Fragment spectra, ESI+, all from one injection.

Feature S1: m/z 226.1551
mz 70.066, relInt 10, assignment C4H8N+ loss of C7H12N2O2
mz 84.082, relInt 7, assignment C5H10N+ loss of C6H10N2O2
mz 125.071, relInt 36, assignment C6H9N2O+ loss of C5H11NO
mz 153.066, relInt 3
mz 181.134, relInt 8, assignment C10H17N2O+ loss of CH3NO
mz 209.129, relInt 100, assignment C11H17N2O2+ loss of NH3
mz 226.155, relInt 64, assignment precursor
Interpretation: Likely formula C11H19N3O2 ([M+H]+, ion C11H20N3O2+). Likely class: Carboxylic acids and derivatives. Retention time: 0.5 min.
Chance of each structure for C11H19N3O2 [M+H]+: NCCCCC1NC(=O)C2CCCN2C1=O 30% | none of these 70%

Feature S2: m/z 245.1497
mz 70.066, relInt 25, assignment C4H8N+ loss of C7H13NO4
mz 71.050, relInt 7, assignment C4H7O+ loss of C7H14N2O3
mz 82.066, relInt 40, assignment C5H8N+ loss of C6H13NO4
mz 84.045, relInt 7, assignment C4H6NO+ loss of C7H15NO3
mz 84.082, relInt 100, assignment C5H10N+ loss of C6H11NO4
mz 86.097, relInt 6, assignment C5H12N+ loss of C6H9NO4
mz 99.045, relInt 41, assignment C5H7O2+ loss of C6H14N2O2
mz 116.071, relInt 34, assignment C5H10NO2+ loss of C6H11NO2
mz 120.081, relInt 5, assignment C8H10N+ loss of C3H11NO4
mz 128.071, relInt 4
mz 129.074, relInt 5
mz 130.086, relInt 31, assignment C6H12NO2+ loss of C5H9NO2
mz 163.123, relInt 10, assignment C10H15N2+ loss of CH6O4
mz 181.134, relInt 54, assignment C10H17N2O+ loss of CH2O2 + H2O
mz 182.117, relInt 4, assignment C10H16NO2+ loss of CH5NO2
mz 227.139, relInt 80, assignment C11H19N2O3+ loss of H2O
mz 228.086, relInt 9
mz 245.151, relInt 7, assignment precursor
Interpretation: Likely formula C11H20N2O4 ([M+H]+, ion C11H21N2O4+). Likely class: Carboxylic acids and derivatives. Retention time: 0.5 min.
Chance of each structure for C11H20N2O4 [M+H]+: 2-amino-6-(4-oxopentanoylamino)hexanoic acid, CC(=O)CCC(=O)NCCCCC(N)C(=O)O 28% | 6-amino-2-(4-oxopentanoylamino)hexanoic acid, CC(=O)CCC(=O)NC(CCCCN)C(=O)O 22% | none of these 50%

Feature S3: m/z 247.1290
mz 55.055, relInt 5, assignment C4H7+ loss of C6H12N2O5
mz 72.082, relInt 100, assignment C4H10N+ valine immonium
mz 84.045, relInt 5, assignment C4H6NO+ loss of C6H13NO4
mz 86.097, relInt 27
mz 102.056, relInt 4, assignment C4H8NO2+ loss of C6H11NO3
mz 130.050, relInt 6, assignment C5H8NO3+ loss of C5H11NO2
mz 148.061, relInt 33, assignment C5H10NO4+ (piece *NC(CCC(=O)O)C(=O)O)
mz 223.893, relInt 4
mz 247.130, relInt 9, assignment precursor
Interpretation: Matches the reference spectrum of Val-Glu. Formula C10H18N2O5, ion [M+H]+, structure OC(=O)CCC(NC(=O)C(N)C(C)C)C(=O)O. Belongs to Carboxylic acids and derivatives. Retention time: 0.5 min.

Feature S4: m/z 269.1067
mz 83.061, relInt 3
mz 110.072, relInt 100, assignment C5H8N3+ loss of C6H9NO2S
mz 136.076, relInt 4, assignment C8H10NO+ loss of C3H7N3OS
mz 138.066, relInt 6, assignment C6H8N3O+ loss of C5H9NOS
mz 148.087, relInt 9, assignment C8H10N3+ loss of C3H7NO2S
mz 156.077, relInt 8, assignment C6H10N3O2+ loss of C5H7NS
mz 166.061, relInt 6, assignment C7H8N3O2+ loss of C4H9NS
mz 178.134, relInt 3
mz 193.109, relInt 8, assignment C9H13N4O+ loss of C2H4OS
mz 196.091, relInt 5, assignment C9H14N3S+ loss of C2H3NO2
mz 221.103, relInt 14, assignment C10H13N4O2+ loss of CH4S
mz 223.156, relInt 8
mz 241.112, relInt 4, assignment C10H17N4OS+ loss of CO
mz 251.150, relInt 7
mz 252.080, relInt 3
mz 269.107, relInt 51, assignment precursor
Interpretation: Tentative composition C11H17N4O2S+. Likely class: Carboxylic acids and derivatives. Retention time: 0.5 min.

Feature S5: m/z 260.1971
mz 84.082, relInt 100, assignment C5H10N+ loss of C7H16N2O3
mz 86.097, relInt 3, assignment C5H12N+ loss of C7H14N2O3
mz 101.108, relInt 5, assignment C5H13N2+ loss of C7H13NO3
mz 129.102, relInt 15, assignment C6H13N2O+ loss of C6H13NO2
mz 130.087, relInt 4, assignment C6H12NO2+ loss of C6H14N2O
mz 147.113, relInt 13, assignment C6H15N2O2+ loss of C6H11NO
mz 243.170, relInt 12, assignment C12H23N2O3+ loss of NH3
mz 260.197, relInt 35, assignment precursor
Interpretation: H-Lys-Leu-OH, C12H25N3O3, [M+H]+, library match (level 2). SMILES CC(C)CC(NC(=O)C(N)CCCCN)C(=O)O No standard was run, so an isomer is possible. Belongs to Organic acids and derivatives / Carboxylic acids and derivatives. Retention time: 0.5 min.

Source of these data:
Species: Pseudomonas aeruginosa
Instrument: Q Exactive Focus
Preparation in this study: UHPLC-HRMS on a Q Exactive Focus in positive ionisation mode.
Strain: PA14
Genotype: M1 mutant
Method: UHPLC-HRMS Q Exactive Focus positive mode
Dataset: PA M1 PA14 dataset workshop material
